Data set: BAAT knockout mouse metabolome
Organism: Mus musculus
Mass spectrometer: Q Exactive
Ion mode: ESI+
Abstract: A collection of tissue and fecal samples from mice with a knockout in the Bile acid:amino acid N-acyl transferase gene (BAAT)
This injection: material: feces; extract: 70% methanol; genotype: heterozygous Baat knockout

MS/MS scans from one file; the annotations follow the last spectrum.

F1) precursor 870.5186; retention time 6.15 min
85.028/999 C4H5O2+
127.039/708 C6H7O3+
109.028/622 C6H5O2+
205.070/595 C8H13O6+
175.060/565 C7H11O5+
97.028/461 C5H5O2+
69.034/231 C4H5O+
187.059/190 C8H11O5+
81.033/152 C5H5O+
247.081/129 C10H15O7+
115.039/127 C5H7O3+
169.049/110 C8H9O4+
157.049/104 C7H9O4+
99.044/101 C5H7O2+
145.049/93 C6H9O4+
282.007/60
73.028/59 C3H5O2+
621.744/57
159.092/51
499.780/50
53.039/48 C4H5+
87.905/48
448.276/46
275.055/44 C14H11O6+
243.744/43
94.098/42
F2) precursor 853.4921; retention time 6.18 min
127.039/999 C6H7O3+
109.028/932 C6H5O2+
247.080/482 C10H15O7+
187.060/476 C8H11O5+
97.028/349 C5H5O2+
81.033/343 C5H5O+
85.028/264 C4H5O2+
169.049/192 C8H9O4+
53.039/191 C4H5+
69.033/179 C4H5O+
95.085/169 C7H11+
439.355/154 C30H47O2+
99.044/149 C5H7O2+
107.085/132 C8H11+
229.070/120 C10H13O6+
121.101/113 C9H13+
457.368/112 C30H49O3+
109.101/109 C8H13+
145.101/91 C11H13+
81.070/90 C6H9+
135.116/86 C10H15+
105.070/71 C8H9+
147.116/67 C11H15+
93.070/65 C7H9+
145.050/64 C6H9O4+
149.132/64 C11H17+
765.707/62
67.055/59 C5H7+
123.116/58 C9H15+
196.769/58
103.039/55 C4H7O3+
203.178/53
161.132/52 C12H17+
325.871/46
71.049/45 C4H7O+
F3) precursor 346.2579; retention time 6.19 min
179.143/999 C12H19O+ (C6H17NO4 lost)
73.028/183 C3H5O2+
123.080/115 C8H11O+
346.256/98 C18H36NO5+ (precursor)
109.065/81 C7H9O+
81.070/44 C6H9+
67.054/43 C5H7+
126.022/40
F4) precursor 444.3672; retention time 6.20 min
85.028/999 C4H5O2+
444.367/668 C25H50NO5+ (precursor)
60.081/118 C3H10N+
83.085/44 C6H11+
81.070/43 C6H9+
F5) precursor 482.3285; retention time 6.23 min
75.026/999 C3H7S+
428.297/820 C27H42NOS+ (3 H2O lost)
446.307/226 C27H44NO2S+ (2 H2O lost)
92.053/217 C3H10NS+
337.251/174 C24H33O+ (C3H15NO3S lost)
105.070/130 C8H9+
209.133/121 C16H17+
213.164/102 C16H21+
81.070/101 C6H9+
131.085/100 C10H11+
95.085/91 C7H11+
159.116/90 C12H15+
145.101/87 C11H13+
174.094/83 C8H16NOS+
147.116/78 C11H15+
227.143/78 C16H19O+
91.054/77 C7H7+
107.085/75 C8H11+
157.102/70 C12H13+
109.101/70 C8H13+
91.061/69
183.118/67
85.065/64 C5H9O+
79.054/63 C6H7+
301.156/62
143.085/60 C11H11+
432.978/58
67.054/57 C5H7+
133.101/56 C10H13+
131.916/55
452.991/54
161.095/52 C11H13O+

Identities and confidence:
F1 (870.5186): Likely formula C45H72O15 ([M+NH4]+, ion C45H76NO15+). Likely class: Prenol lipids.
F2 (853.4921): Likely formula C45H72O15 ([M+H]+, ion C45H73O15+).
F3 (346.2579): Ion formula C18H36NO5+; adduct and structure open. Another ion of the same compound would help confirm this.
F4 (444.3672): [M+H]+ of CAR 18:0;O, C25H49NO5 (rule-based lipid annotation).
F5 (482.3285): Likely formula C27H47NO4S ([M+H]+, ion C27H48NO4S+). Likely class: Steroids and steroid derivatives.
Chance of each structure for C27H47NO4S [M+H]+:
- 45% CSCCNC(=O)CCC(C)C1CCC2C3C(O)CC4CC(O)CCC4(C)C3CC(O)C12C
- 14% CSCCNC(=O)CCC(C)C1CCC2C3C(O)C(O)C4CC(O)CCC4(C)C3CCC12C
- 3% CSCCNC(=O)CCC(C)C1C(O)CC2C3C(O)CC4CC(O)CCC4(C)C3CCC21C (in silico)
- 38% other
